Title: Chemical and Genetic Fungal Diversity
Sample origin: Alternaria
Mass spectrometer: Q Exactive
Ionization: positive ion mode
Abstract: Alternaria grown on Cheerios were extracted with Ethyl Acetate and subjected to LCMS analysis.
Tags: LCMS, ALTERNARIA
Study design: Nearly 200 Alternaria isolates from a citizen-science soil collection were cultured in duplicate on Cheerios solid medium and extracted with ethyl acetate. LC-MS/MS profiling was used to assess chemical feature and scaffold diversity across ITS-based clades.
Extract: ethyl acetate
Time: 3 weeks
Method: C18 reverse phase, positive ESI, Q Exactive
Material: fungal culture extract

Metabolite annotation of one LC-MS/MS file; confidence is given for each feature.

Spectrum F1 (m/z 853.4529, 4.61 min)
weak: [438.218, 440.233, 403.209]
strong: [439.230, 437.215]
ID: No confident match or formula.

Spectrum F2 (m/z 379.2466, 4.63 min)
strong: [343.226 [C22H31O3+ (2 H2O lost)], 189.163 [C14H21+ (C8H14O5 lost)], 123.044 [C7H7O2+], 361.236 [C22H33O4+ (H2O lost)], 121.101, 95.049 [C6H7O+], 155.070 [C8H11O3+], 109.101 [C8H13+], 187.148 [C14H19+ (C8H16O5 lost)], 311.200 [C21H27O2+ (CH8O3 lost)], 119.085 [C9H11+], 147.116 [C11H15+], 145.101 [C11H13+], 235.132 [C14H19O3+ (C8H16O2 lost)]]
ID: Composition C22H35O5+; not identified further.

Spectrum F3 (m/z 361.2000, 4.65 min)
strong: [343.189 [C21H27O4+ (H2O lost)], 123.044 [C7H7O2+], 325.179 [C21H25O3+ (2 H2O lost)], 95.049 [C6H7O+], 203.143 [C14H19O+ (C7H10O4 lost)], 297.184 [C20H25O2+ (CH2O2 + H2O lost)], 315.195 [C20H27O3+ (CH2O2 lost)], 361.200 [C21H29O5+ precursor], 95.085 [C7H11+], 147.116 [C11H15+], 145.101 [C11H13+], 121.101, 141.054 [C7H9O3+], 279.174 [C20H23O+ (CH6O4 lost)]]
ID: Composition C21H29O5+; not identified further. Class: Prenol lipids.

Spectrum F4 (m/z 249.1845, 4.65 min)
weak: [93.070 [C7H9+ (C9H16O2 lost)], 95.085 [C7H11+ (C9H14O2 lost)], 203.179 [C15H23+ (CH2O2 lost)], 231.139]
strong: [249.185 [C16H25O2+ precursor], 231.174 [C16H23O+ (H2O lost)], 189.164 [C14H21+ (C2H4O2 lost)], 109.101 [C8H13+ (C8H12O2 lost)], 99.080 [C6H11O+ (C10H14O lost)], 133.101 [C10H13+ (C6H12O2 lost)], 135.080 [C9H11O+ (C7H14O lost)], 71.085 [C5H11+ (C11H14O2 lost)], 117.070 [C9H9+ (C7H16O2 lost)], 119.085 [C9H11+ (C7H14O2 lost)]]
ID: Composition C16H25O2+; not identified further.

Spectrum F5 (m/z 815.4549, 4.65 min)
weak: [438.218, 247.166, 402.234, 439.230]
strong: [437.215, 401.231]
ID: No annotation.

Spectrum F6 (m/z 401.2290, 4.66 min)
weak: [248.170, 177.052 [C8H10NaO3+], 188.055, 139.073]
strong: [401.229 [C22H34NaO5+ precursor], 247.166 [C14H24NaO2+ (C8H10O3 lost)]]
ID: Likely formula C22H34O5 ([M+Na]+, ion C22H34NaO5+). Class: Prenol lipids.
Possible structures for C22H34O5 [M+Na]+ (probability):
- Tricycloalternarene 7b, COC1CCC2=C(CC3C(C(C)CCC(O)C(C)(C)O)=CCC3(C)O2)C1=O, p=0.09
- Tricycloalternarene 7a, COC1CCC(=O)C2=C1OC1(C)CC=C(C(C)CCC(O)C(C)(C)O)C1C2, p=0.07
- other, p=0.84

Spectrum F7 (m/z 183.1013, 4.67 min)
weak: [165.091 [C10H13O2+ (H2O lost)], 123.044 [C7H7O2+ (C3H8O lost)], 142.058, 139.075]
strong: [141.054 [C7H9O3+ (C3H6 lost)], 183.101 [C10H15O3+ precursor]]
ID: Likely formula C10H14O3 ([M+H]+, ion C10H15O3+).
Possible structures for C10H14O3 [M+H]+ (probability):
- CC1CCC2=C(CC(O)CC2=O)O1 (in silico), p=0.06
- CC1CCC2=C(O1)C(O)CCC2=O (in silico), p=0.06
- CC(C)C1CC2=C(OCCO2)C1=O, p=0.03
- Phomopone A, CC1CCC2=C(CCC(O)C2=O)O1, p=0.03
- CC1CC(O)C2=C(CCCC2=O)O1 (in silico), p=0.03
- other, p=0.79

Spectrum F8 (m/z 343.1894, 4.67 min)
strong: [123.044 [C7H7O2+], 343.189 [C21H27O4+ precursor], 325.179 [C21H25O3+ (H2O lost)], 95.049 [C6H7O+], 95.085 [C7H11+], 203.143 [C14H19O+ (C7H8O3 lost)], 145.101 [C11H13+ (C10H14O4 lost)], 297.184 [C20H25O2+ (CH2O2 lost)], 187.148 [C14H19+ (C7H8O4 lost)], 189.163 [C14H21+ (C7H6O4 lost)], 279.173 [C20H23O+ (CH2O2 + H2O lost)], 307.168 [C21H23O2+ (2 H2O lost)], 147.116 [C11H15+ (C10H12O4 lost)], 109.101 [C8H13+]]
ID: Composition C21H27O4+; not identified further. Class: Prenol lipids.

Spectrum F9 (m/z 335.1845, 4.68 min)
strong: [335.184 [C19H27O5+ precursor], 163.111 [C11H15O+ (C8H12O4 lost)], 123.044 [C7H7O2+], 181.122 [C11H17O2+ (C8H10O3 lost)], 285.148 [C18H21O3+ (CH6O2 lost)], 267.137 [C18H19O2+ (CH8O3 lost)], 317.174 [C19H25O4+ (H2O lost)], 95.049 [C6H7O+], 257.153 [C17H21O2+ (C2H6O3 lost)], 155.070 [C8H11O3+ (C11H16O2 lost)], 121.101, 161.096 [C11H13O+ (C8H14O4 lost)], 239.142 [C17H19O+ (C2H8O4 lost)], 303.158 [C18H23O4+ (CH4O lost)]]
ID: Composition C19H27O5+; not identified further.

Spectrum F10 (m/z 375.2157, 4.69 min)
weak: [117.054 [C5H9O3+], 271.132 [C17H19O3+ (C5H12O2 lost)], 199.148 [C15H19+ (C7H12O5 lost)], 325.179 [C21H25O3+ (CH6O2 lost)], 229.158 [C16H21O+ (C6H10O4 lost)], 339.195 [C22H27O3+ (2 H2O lost)], 119.085 [C9H11+], 147.116 [C11H15+]]
strong: [85.028 [C4H5O2+], 187.148 [C14H19+ (C8H12O5 lost)], 145.101 [C11H13+], 375.215 [C22H31O5+ precursor], 357.205 [C22H29O4+ (H2O lost)], 109.101 [C8H13+]]
ID: Composition C22H31O5+; not identified further.

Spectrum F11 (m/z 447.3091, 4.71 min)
weak: [393.277 [C27H37O2+ (3 H2O lost)], 85.065 [C5H9O+], 412.291, 299.236 [C21H31O+ (C6H12O4 lost)], 287.200 [C19H27O2+ (C8H16O3 lost)], 328.063, 113.059 [C6H9O2+], 344.058]
strong: [411.288 [C27H39O3+ (2 H2O lost)], 447.309 [C27H43O5+ precursor], 392.065, 410.276, 429.298 [C27H41O4+ (H2O lost)], 269.189 [C19H25O+ (C8H18O4 lost)]]
ID: Composition C27H43O5+; not identified further.

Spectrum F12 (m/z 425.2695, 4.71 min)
weak: [408.260, 389.246 [C27H33O2+ (2 H2O lost)], 121.065 [C8H9O+], 95.085 [C7H11+], 337.216 [C23H29O2+ (C4H8O2 lost)], 123.080 [C8H11O+], 383.182]
strong: [407.257 [C27H35O3+ (H2O lost)], 425.265 [C27H37O4+ precursor], 227.143 [C16H19O+ (C11H18O3 lost)], 265.158 [C19H21O+ (C8H16O3 lost)], 283.169 [C19H23O2+ (C8H14O2 lost)], 85.065 [C5H9O+], 311.200 [C21H27O2+ (C6H10O2 lost)]]
ID: Composition C27H37O4+; not identified further.

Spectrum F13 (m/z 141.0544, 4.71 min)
weak: [123.044 [C7H7O2+ (H2O lost)], 95.049 [C6H7O+ (CH2O2 lost)], 55.018 [C3H3O+ (C4H6O2 lost)], 67.054 [C5H7+ (C2H2O3 lost)], 124.047, 96.052]
strong: [141.054 [C7H9O3+ precursor]]
ID: Composition C7H9O3+; not identified further.

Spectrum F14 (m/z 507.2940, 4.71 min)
weak: [217.122 [C14H17O2+], 161.096 [C11H13O+], 363.215 [C21H31O5+ (C7H12O3 lost)], 109.065 [C7H9O+], 187.075 [C12H11O2+], 81.070 [C6H9+], 346.208, 327.194 [C21H27O3+ (C7H16O5 lost)]]
strong: [247.132 [C15H19O3+], 345.205 [C21H29O4+ (C7H14O4 lost)], 127.075 [C7H11O2+], 189.091 [C12H13O2+], 219.137 [C14H19O2+], 191.106 [C12H15O2+]]
ID: Composition C28H43O8+; not identified further.

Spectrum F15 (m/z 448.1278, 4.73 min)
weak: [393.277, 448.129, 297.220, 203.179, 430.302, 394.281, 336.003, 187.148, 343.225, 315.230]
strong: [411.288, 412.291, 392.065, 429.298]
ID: No annotation.

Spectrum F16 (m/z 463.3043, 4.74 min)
weak: [113.059 [C6H9O2+], 267.174, 285.184 [C19H25O2+ (C8H18O4 lost)], 391.262 [C27H35O2+ (H8O4 lost)], 123.080 [C8H11O+], 297.220 [C21H29O+ (C6H14O5 lost)], 315.231 [C21H31O2+ (C6H12O4 lost)], 428.287, 339.231]
strong: [463.304 [C27H43O6+ precursor], 427.283 [C27H39O4+ (2 H2O lost)], 409.272 [C27H37O3+ (3 H2O lost)], 445.293 [C27H41O5+ (H2O lost)], 85.065 [C5H9O+]]
ID: Likely formula C27H42O6 ([M+H]+, ion C27H43O6+). Class: Steroids and steroid derivatives.

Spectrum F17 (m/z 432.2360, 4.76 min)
weak: [225.163 [C17H21+], 102.055 [C4H8NO2+]]
strong: [432.237 [C24H34NO6+ precursor], 414.226 [C24H32NO5+ (H2O lost)], 370.200 [C22H28NO4+ (C2H6O2 lost)], 83.049 [C5H7O+], 188.055 [C7H10NO5+], 161.132 [C12H17+], 105.070 [C8H9+], 190.086 [C11H12NO2+], 227.179 [C17H23+], 152.034 [C7H6NO3+], 159.116 [C12H15+], 147.116 [C11H15+]]
ID: Likely formula C24H33NO6 ([M+H]+, ion C24H34NO6+).

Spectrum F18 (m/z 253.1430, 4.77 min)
weak: [175.111 [C12H15O+ (C2H6O3 lost)], 207.137 [C13H19O2+ (CH2O2 lost)], 193.085 [C11H13O3+ (C3H8O lost)], 195.101 [C11H15O3+ (C3H6O lost)], 163.075 [C10H11O2+ (C4H10O2 lost)]]
strong: [235.132 [C14H19O3+ (H2O lost)], 193.122 [C12H17O2+ (C2H4O2 lost)], 217.122 [C14H17O2+ (2 H2O lost)], 189.127 [C13H17O+ (CH2O2 + H2O lost)], 253.143 [C14H21O4+ precursor], 69.033 [C4H5O+ (C10H16O3 lost)], 135.080 [C9H11O+ (C5H10O3 lost)], 212.128, 187.060]
ID: Likely formula C14H20O4 ([M+H]+, ion C14H21O4+).

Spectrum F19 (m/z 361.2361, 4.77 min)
strong: [343.225 [C22H31O3+ (H2O lost)], 123.044 [C7H7O2+], 189.163 [C14H21+ (C8H12O4 lost)], 95.049 [C6H7O+], 155.070 [C8H11O3+], 361.236 [C22H33O4+ precursor], 121.101, 187.148 [C14H19+ (C8H14O4 lost)], 109.101 [C8H13+], 311.200 [C21H27O2+ (CH6O2 lost)], 145.101 [C11H13+], 119.085 [C9H11+], 147.116 [C11H15+], 225.127]
ID: Composition C22H33O4+; not identified further. Class: Prenol lipids. May be an in-source fragment.

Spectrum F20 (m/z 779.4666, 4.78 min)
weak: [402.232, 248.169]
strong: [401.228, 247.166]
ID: Not annotated.

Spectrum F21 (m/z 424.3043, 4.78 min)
weak: [95.049 [C6H7O+], 121.101, 109.101 [C8H13+], 362.240, 293.189 [C21H25O+ (C3H17NO4 lost)], 235.132 [C14H19O3+ (C10H23NO2 lost)]]
strong: [361.236 [C22H33O4+ (C2H9NO lost)], 343.226 [C22H31O3+ (C2H11NO2 lost)], 189.163 [C14H21+], 123.044 [C7H7O2+], 155.070 [C8H11O3+], 311.199 [C21H27O2+ (C3H15NO3 lost)], 379.247 [C22H35O5+ (C2H7N lost)], 187.148 [C14H19+]]
ID: Likely formula C24H38O5 ([M+NH4]+, ion C24H42NO5+). Class: Prenol lipids.

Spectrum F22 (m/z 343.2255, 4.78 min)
weak: [311.199 [C21H27O2+ (CH4O lost)], 293.189 [C21H25O+ (CH6O2 lost)], 119.085 [C9H11+], 325.215 [C22H29O2+ (H2O lost)], 125.059 [C7H9O2+]]
strong: [343.225 [C22H31O3+ precursor], 189.163 [C14H21+ (C8H10O3 lost)], 109.101 [C8H13+], 95.049 [C6H7O+], 123.044 [C7H7O2+], 187.148 [C14H19+ (C8H12O3 lost)], 145.101 [C11H13+ (C11H18O3 lost)], 155.070 [C8H11O3+ (C14H20 lost)], 147.116 [C11H15+ (C11H16O3 lost)]]
ID: Composition C22H31O3+; not identified further. May be an in-source fragment. Co-elutes with F19, which gives this ion as a fragment: possibly formed in the source.

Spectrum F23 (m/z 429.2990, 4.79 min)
strong: [429.299 [C27H41O4+ precursor], 411.288 [C27H39O3+ (H2O lost)], 399.288 [C26H39O3+ (CH2O lost)], 393.278 [C27H37O2+ (2 H2O lost)], 269.189 [C19H25O+ (C8H16O3 lost)], 253.195 [C19H25+ (C8H16O4 lost)], 410.276, 85.063, 299.236 [C21H31O+ (C6H10O3 lost)], 271.205 [C19H27O+ (C8H14O3 lost)], 251.179 [C19H23+ (C8H18O4 lost)], 281.225 [C21H29+ (C6H12O4 lost)], 113.057, 287.200 [C19H27O2+ (C8H14O2 lost)]]
ID: Composition C27H41O4+; not identified further.

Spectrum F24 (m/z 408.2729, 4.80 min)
weak: [109.101 [C8H13+], 373.255, 95.085 [C7H11+], 107.085 [C8H11+], 222.148 [C13H20NO2+ (C10H18O3 lost)], 223.156 [C13H21NO2+•], 355.190, 267.174]
strong: [372.253 [C23H34NO3+ (2 H2O lost)], 142.050 [C6H8NO3+], 72.044 [C3H6NO+], 114.055 [C5H8NO2+], 390.263 [C23H36NO4+ (H2O lost)], 391.263]
ID: Composition C23H38NO5+; not identified further.

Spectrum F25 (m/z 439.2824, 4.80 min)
weak: [257.116 [C16H17O3+ (C12H22O lost)], 111.080 [C7H11O+], 421.279, 93.070 [C7H9+], 83.085 [C6H11+], 109.101 [C8H13+]]
strong: [137.132 [C10H17+], 439.283 [C28H39O4+ precursor], 107.085 [C8H11+], 181.158 [C12H21O+], 121.101, 95.085 [C7H11+], 81.070 [C6H9+], 173.096 [C12H13O+]]
ID: Composition C28H39O4+; not identified further.

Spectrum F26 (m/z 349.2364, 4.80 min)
weak: [203.106 [C13H15O2+ (C8H18O2 lost)], 85.065 [C5H9O+], 185.096 [C13H13O+ (C8H20O3 lost)]]
strong: [349.236 [C21H33O4+ precursor], 81.070 [C6H9+], 221.116 [C13H17O3+ (C8H16O lost)], 123.044 [C7H7O2+], 109.101 [C8H13+], 331.226 [C21H31O3+ (H2O lost)], 209.189 [C14H25O+ (C7H8O3 lost)], 95.085 [C7H11+], 141.054 [C7H9O3+], 313.215 [C21H29O2+ (2 H2O lost)], 95.049 [C6H7O+]]
ID: Composition C21H33O4+; not identified further.

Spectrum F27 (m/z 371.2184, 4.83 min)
weak: [163.036 [C7H8NaO3+], 231.171 [C14H24NaO+ (C7H8O3 lost)], 147.065 [C6H11O4+], 129.054 [C6H9O3+], 101.060 [C5H9O2+], 111.044 [C6H7O2+], 261.147 [C16H21O3+ (C5H11NaO lost)], 71.085 [C5H11+], 97.101 [C7H13+], 81.070 [C6H9+], 95.085 [C7H11+], 72.081, 57.070 [C4H9+]]
strong: [371.218 [C21H32NaO4+ precursor]]
ID: Likely formula C21H32O4 ([M+Na]+, ion C21H32NaO4+).

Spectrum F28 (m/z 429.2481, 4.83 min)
weak: [429.248 [C23H33N4O4+ precursor], 256.180 [C16H22N3+ (C7H11NO4 lost)], 185.164 [C10H21N2O+], 330.180 [C18H24N3O3+ (C5H9NO lost)], 213.159 [C11H21N2O2+], 316.165 [C17H22N3O3+ (C6H11NO lost)], 252.170 [C13H22N3O2+ (C10H11NO2 lost)], 217.097 [C12H13N2O2+], 189.102 [C11H13N2O+], 132.080 [C9H10N+], 188.070 [C11H10NO2+], 313.173]
strong: [72.081 [C4H10N+], 312.170 [C18H22N3O2+ (C5H11NO2 lost)]]
ID: Likely formula C23H32N4O4 ([M+H]+, ion C23H33N4O4+).
Possible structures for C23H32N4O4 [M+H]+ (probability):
- CCC1C(=O)NC(CC(C)C)C(=O)N(C)C(=Cc2ccccc2)C(=O)NCC(=O)N1C (in silico), p=0.10
- other, p=0.90

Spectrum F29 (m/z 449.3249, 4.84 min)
weak: [290.219, 113.059 [C6H9O2+], 85.065 [C5H9O+], 254.198, 109.101 [C8H13+], 272.208, 143.106 [C8H15O2+], 159.116 [C12H15+], 283.241 [C21H31+ (C6H14O5 lost)]]
strong: [289.215 [C19H29O2+ (C8H16O3 lost)], 253.194, 271.205 [C19H27O+ (C8H18O4 lost)], 449.325 [C27H45O5+ precursor], 431.314 [C27H43O4+ (H2O lost)]]
ID: Composition C27H45O5+; not identified further. Class: Steroids and steroid derivatives.

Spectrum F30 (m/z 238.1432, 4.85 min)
weak: [153.091 [C9H13O2+ (C4H7NO lost)], 181.085 [C10H13O3+ (C3H7N lost)], 142.050 [C6H8NO3+ (C7H12 lost)], 125.023, 179.126, 139.039, 180.101, 69.033, 125.059, 139.075, 137.096]
strong: [198.112 [C10H16NO3+ (C3H4 lost)], 238.143 [C13H20NO3+ precursor], 178.122 [C11H16NO+ (C2H4O2 lost)]]
ID: Composition C13H20NO3+; not identified further.

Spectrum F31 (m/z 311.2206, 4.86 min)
strong: [275.200 [C18H27O2+ (2 H2O lost)], 99.080 [C6H11O+], 242.102, 293.213, 244.081, 71.085 [C5H11+], 159.116 [C12H15+ (C6H16O4 lost)], 133.101 [C10H13+ (C8H18O4 lost)], 177.127 [C12H17O+ (C6H14O3 lost)], 83.085 [C6H11+], 256.180, 93.070 [C7H9+], 81.070 [C6H9+], 141.091 [C8H13O2+ (C10H18O2 lost)]]
ID: Composition C18H31O4+; not identified further.

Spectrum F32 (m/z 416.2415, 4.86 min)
strong: [188.055 [C7H10NO5+], 152.034 [C7H6NO3+], 210.112 [C11H16NO3+], 370.237 [C23H32NO3+ (CH2O2 lost)], 173.132 [C13H17+], 229.194 [C17H25+ (C7H9NO5 lost)], 398.231 [C24H32NO4+ (H2O lost)], 84.044 [C4H6NO+], 416.242 [C24H34NO5+ precursor], 58.065 [C3H8N+], 380.221 [C24H30NO3+ (2 H2O lost)], 201.163 [C15H21+], 102.055 [C4H8NO2+], 166.086 [C9H12NO2+]]
ID: Likely formula C24H33NO5 ([M+H]+, ion C24H34NO5+).

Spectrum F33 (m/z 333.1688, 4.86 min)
weak: [119.085 [C9H11+], 301.142 [C18H21O4+ (CH4O lost)], 265.122 [C18H17O2+ (CH8O3 lost)], 99.044 [C5H7O2+], 133.101 [C10H13+], 315.158 [C19H23O4+ (H2O lost)]]
strong: [179.106 [C11H15O2+ (C8H10O3 lost)], 161.096 [C11H13O+ (C8H12O4 lost)], 123.044 [C7H7O2+], 95.049 [C6H7O+], 333.168 [C19H25O5+ precursor], 283.132 [C18H19O3+ (CH6O2 lost)], 155.070 [C8H11O3+ (C11H14O2 lost)], 255.137 [C17H19O2+ (C2H6O3 lost)]]
ID: Composition C19H25O5+; not identified further.
